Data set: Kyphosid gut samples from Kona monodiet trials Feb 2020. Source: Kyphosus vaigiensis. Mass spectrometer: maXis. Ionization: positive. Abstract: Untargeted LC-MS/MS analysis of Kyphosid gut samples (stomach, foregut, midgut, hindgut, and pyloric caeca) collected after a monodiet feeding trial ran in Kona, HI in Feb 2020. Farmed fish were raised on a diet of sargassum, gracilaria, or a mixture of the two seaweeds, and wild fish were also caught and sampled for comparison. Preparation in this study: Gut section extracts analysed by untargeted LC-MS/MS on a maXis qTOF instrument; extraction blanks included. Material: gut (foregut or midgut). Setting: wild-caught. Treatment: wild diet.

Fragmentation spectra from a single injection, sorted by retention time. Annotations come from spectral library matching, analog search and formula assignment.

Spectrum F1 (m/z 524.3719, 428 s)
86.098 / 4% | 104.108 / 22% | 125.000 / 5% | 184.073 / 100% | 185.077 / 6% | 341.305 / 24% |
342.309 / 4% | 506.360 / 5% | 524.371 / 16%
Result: lysophosphatidylcholine; LPC 18:0; C26H54NO7P; [M+H]+. The spectrum gives chain length, not branching or attachment site.
Peaks: 104.108 C5H14NO+; 125.000 C2H6O4P+; 184.073 C5H15NO4P+; 341.305 C21H41O3+ loss of C5H14NO4P; 506.360 C26H53NO6P+ loss of H2O; 524.371 precursor

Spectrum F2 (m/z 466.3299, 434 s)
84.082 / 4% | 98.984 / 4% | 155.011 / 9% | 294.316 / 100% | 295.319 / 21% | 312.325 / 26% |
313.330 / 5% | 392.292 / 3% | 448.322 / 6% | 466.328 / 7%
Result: C23H49NO6P+; most likely C23H48NO6P as [M+H]+. No structure assigned. Likely class: Glycerophospholipids. Confidence 0.98.
Candidates for C23H48NO6P [M+H]+, with the chance of each: CCCCCCCCC=CCCCCCCCCNCCOP(=O)(O)OCC(O)CO (in silico): 9%; not listed: 91%
Peaks: 155.011 C3H8O5P+; 294.316 C20H40N+ loss of C3H9O6P; 466.328 precursor

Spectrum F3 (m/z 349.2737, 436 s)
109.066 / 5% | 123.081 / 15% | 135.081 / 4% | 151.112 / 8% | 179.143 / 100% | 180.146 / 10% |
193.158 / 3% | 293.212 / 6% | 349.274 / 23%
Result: C22H37O3+; most likely C22H36O3 as [M+H]+. No structure assigned. Confidence 0.95.
Candidates for C22H36O3 [M+H]+, with the chance of each: 12,15-Epoxy-13,14-dimethyleicosa-10,12,14-trienoic acid, CCCCCc1oc(C=CCCCCCCCCC(=O)O)c(C)c1C: 50%; 10-(4-octylfuran-3-yl)dec-8-enoic acid, CCCCCCCCc1cocc1CC=CCCCCCCC(=O)O: 4%; not listed: 46%
Peaks: 109.066 C7H9O+; 123.081 C8H11O+; 151.112 C10H15O+ loss of C12H22O2; 179.143 C12H19O+ loss of C10H18O2; 293.212 C18H29O3+ loss of C4H8; 349.274 precursor

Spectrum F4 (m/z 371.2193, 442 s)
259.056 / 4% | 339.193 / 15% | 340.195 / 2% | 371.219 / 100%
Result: C21H32NaO4+; most likely C21H32O4 as [M+Na]+. No structure assigned. Confidence 0.95.
Peaks: 339.193 C20H28NaO3+ loss of CH4O; 371.219 precursor

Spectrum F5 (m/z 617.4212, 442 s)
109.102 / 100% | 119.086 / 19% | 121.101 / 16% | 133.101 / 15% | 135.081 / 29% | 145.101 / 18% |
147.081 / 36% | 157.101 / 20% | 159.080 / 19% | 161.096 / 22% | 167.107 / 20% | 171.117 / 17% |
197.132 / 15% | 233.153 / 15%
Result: Ion formula C40H57O5+; adduct and structure open. Likely class: Prenol lipids. Confidence 0.99.
Peaks: 109.102 C8H13+; 119.086 C9H11+; 121.101 C9H13+; 133.101 C10H13+; 135.081 C9H11O+; 145.101 C11H13+; 147.081 C10H11O+; 157.101 C12H13+; 159.080 C11H11O+; 161.096 C11H13O+; 167.107 C10H15O2+; 171.117 C13H15+; 197.132 C15H17+; 233.153 C15H21O2+

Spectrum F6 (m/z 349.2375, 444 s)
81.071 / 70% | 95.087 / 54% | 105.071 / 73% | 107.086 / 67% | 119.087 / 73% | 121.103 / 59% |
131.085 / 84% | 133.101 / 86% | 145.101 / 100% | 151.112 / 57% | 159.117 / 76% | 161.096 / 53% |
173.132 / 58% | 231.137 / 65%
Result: Ion formula C21H33O4+; adduct and structure open. Confidence 1.00.
Peaks: 105.071 C8H9+; 107.086 C8H11+; 131.085 C10H11+; 133.101 C10H13+; 145.101 C11H13+; 151.112 C10H15O+ loss of C11H18O3; 159.117 C12H15+ loss of C9H18O4; 161.096 C11H13O+ loss of C10H20O3

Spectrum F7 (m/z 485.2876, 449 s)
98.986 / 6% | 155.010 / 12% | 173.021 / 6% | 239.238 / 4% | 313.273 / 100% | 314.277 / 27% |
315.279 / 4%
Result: [M+H]+ of LPG 16:0, C22H45O9P; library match, given at the level the spectrum supports.
Peaks: 155.010 C3H8O5P+; 173.021 C3H10O6P+; 239.238 C16H31O+; 313.273 C19H37O3+ loss of C3H9O6P

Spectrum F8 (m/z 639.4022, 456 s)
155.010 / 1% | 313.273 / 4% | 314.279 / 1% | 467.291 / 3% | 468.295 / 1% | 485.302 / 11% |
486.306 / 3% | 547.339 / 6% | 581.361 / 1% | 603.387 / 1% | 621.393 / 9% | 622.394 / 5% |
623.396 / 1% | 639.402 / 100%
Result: C40H56NaO5+; most likely C40H56O5 as [M+Na]+. No structure assigned. Likely class: Prenol lipids. Confidence 0.96.
Candidates for C40H56O5 [M+Na]+, with the chance of each: Fucoxanthinol, CC(C=C=C1C(C)(C)CC(O)CC1(C)O)=CC=CC(C)=CC=CC=C(C)C=CC=C(C)C(=O)CC12OC1(C)CC(O)CC2(C)C: 29%; Allenicmytiloxanthin, CC(C=C=C1C(C)(C)CC(O)CC1(C)O)=CC=CC(C)=CC=CC=C(C)C=CC=C(C)C(O)=CC(=O)C1(C)CC(O)CC1(C)C: 3%; not listed: 68%
Peaks: 313.273 C19H37O3+; 467.291 C31H40NaO2+ loss of C9H16O3; 485.302 C31H42NaO3+ loss of C9H14O2; 547.339 C33H48NaO5+ loss of C7H8; 581.361 C37H50NaO4+ loss of C3H6O; 621.393 C40H54NaO4+ loss of H2O; 639.402 precursor

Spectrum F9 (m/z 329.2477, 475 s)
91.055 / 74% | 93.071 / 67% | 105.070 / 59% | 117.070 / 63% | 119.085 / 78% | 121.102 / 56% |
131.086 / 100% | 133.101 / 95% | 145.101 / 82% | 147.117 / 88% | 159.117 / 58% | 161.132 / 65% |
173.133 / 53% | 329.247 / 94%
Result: Ion formula C22H33O2+; adduct and structure open. Confidence 1.00.
Peaks: 93.071 C7H9+; 105.070 C8H9+; 117.070 C9H9+; 119.085 C9H11+; 121.102 C9H13+; 131.086 C10H11+ loss of C12H22O2; 133.101 C10H13+ loss of C12H20O2; 145.101 C11H13+ loss of C11H20O2; 147.117 C11H15+ loss of C11H18O2; 159.117 C12H15+ loss of C10H18O2; 161.132 C12H17+ loss of C10H16O2; 173.133 C13H17+ loss of C9H16O2; 329.247 precursor

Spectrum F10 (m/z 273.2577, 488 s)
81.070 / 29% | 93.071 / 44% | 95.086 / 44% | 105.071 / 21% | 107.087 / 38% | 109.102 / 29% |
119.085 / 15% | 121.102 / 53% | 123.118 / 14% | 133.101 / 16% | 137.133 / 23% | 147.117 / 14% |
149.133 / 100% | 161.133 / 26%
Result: Ion formula C20H33+; adduct and structure open. Confidence 1.00.
Peaks: 81.070 C6H9+ loss of C14H24; 93.071 C7H9+ loss of C13H24; 95.086 C7H11+ loss of C13H22; 105.071 C8H9+ loss of C12H24; 109.102 C8H13+ loss of C12H20; 119.085 C9H11+ loss of C11H22; 121.102 C9H13+ loss of C11H20; 123.118 C9H15+ loss of C11H18; 133.101 C10H13+ loss of C10H20; 137.133 C10H17+ loss of C10H16; 147.117 C11H15+ loss of C9H18; 149.133 C11H17+ loss of C9H16; 161.133 C12H17+ loss of C8H16

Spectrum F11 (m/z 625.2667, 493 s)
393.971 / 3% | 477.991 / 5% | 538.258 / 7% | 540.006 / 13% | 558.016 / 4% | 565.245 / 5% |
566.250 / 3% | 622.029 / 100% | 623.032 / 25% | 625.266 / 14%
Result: Not annotated.

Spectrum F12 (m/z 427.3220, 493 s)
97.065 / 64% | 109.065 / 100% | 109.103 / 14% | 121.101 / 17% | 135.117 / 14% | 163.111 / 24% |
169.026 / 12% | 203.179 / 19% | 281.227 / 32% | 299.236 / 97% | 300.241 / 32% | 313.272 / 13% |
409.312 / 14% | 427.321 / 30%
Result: C28H43O3+; most likely C28H42O3 as [M+H]+. No structure assigned. Likely class: Steroids and steroid derivatives. Confidence 0.90.
Peaks: 97.065 C6H9O+; 109.065 C7H9O+; 121.101 C9H13+; 135.117 C10H15+; 163.111 C11H15O+; 203.179 C15H23+; 281.227 C21H29+ loss of C7H14O3; 409.312 C28H41O2+ loss of H2O; 427.321 precursor

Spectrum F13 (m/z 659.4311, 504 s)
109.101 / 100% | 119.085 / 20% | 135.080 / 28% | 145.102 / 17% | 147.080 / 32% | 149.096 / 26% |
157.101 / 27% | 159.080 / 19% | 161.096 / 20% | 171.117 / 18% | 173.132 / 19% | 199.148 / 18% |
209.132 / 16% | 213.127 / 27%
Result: C42H58O6, seen as [M+H]+. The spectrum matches Fucoxanthin, CC(=O)OC1CC(C)(C)C(=C=CC(C)=CC=CC(C)=CC=CC=C(C)C=CC=C(C)C(=O)CC23OC2(C)CC(O)CC3(C)C)C(C)(O)C1 (MSI level 2). Class: Prenol lipids.
Peaks: 109.101 C8H13+; 119.085 C9H11+; 135.080 C9H11O+; 145.102 C11H13+; 147.080 C10H11O+; 149.096 C10H13O+; 157.101 C12H13+; 159.080 C11H11O+; 161.096 C11H13O+; 171.117 C13H15+; 173.132 C13H17+; 199.148 C15H19+; 209.132 C16H17+; 213.127 C15H17O+

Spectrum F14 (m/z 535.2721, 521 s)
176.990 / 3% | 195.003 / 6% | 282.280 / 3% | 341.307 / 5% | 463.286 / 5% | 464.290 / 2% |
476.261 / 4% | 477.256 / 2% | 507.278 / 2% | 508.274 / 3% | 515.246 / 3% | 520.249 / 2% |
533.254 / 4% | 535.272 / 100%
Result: Unassigned.

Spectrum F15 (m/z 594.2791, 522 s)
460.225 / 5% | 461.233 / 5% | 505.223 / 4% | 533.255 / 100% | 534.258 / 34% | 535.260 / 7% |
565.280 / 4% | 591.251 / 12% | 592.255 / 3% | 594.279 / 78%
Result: Unassigned.

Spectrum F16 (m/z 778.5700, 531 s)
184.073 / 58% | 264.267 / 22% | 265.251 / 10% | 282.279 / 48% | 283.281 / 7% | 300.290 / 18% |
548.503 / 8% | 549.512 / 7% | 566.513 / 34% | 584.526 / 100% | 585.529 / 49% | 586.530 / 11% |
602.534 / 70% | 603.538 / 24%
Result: Unassigned.

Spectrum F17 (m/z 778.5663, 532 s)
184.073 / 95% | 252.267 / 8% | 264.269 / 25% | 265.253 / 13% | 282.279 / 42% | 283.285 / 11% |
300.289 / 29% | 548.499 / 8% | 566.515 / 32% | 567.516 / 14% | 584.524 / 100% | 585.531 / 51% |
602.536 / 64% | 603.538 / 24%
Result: Not annotated.

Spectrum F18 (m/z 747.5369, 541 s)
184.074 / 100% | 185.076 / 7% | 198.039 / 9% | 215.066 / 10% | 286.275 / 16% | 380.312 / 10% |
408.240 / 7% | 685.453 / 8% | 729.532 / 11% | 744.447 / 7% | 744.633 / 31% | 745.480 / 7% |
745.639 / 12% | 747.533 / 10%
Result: No confident match or formula.

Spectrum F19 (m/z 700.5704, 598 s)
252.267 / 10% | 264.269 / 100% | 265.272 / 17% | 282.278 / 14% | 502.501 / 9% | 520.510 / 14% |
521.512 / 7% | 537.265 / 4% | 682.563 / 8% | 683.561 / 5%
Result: Lipid: HexCer 18:1;O2/16:0 (C40H77NO8, [M+H]+). Double-bond positions are not determined.
Peaks: 264.269 C18H34N+; 520.510 C34H66NO2+ loss of C6H12O6; 682.563 C40H76NO7+ loss of H2O

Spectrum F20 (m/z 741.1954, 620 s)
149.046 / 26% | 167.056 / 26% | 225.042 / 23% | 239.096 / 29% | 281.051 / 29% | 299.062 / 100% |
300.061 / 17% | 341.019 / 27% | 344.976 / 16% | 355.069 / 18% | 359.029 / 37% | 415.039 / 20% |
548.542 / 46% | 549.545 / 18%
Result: No confident match or formula.
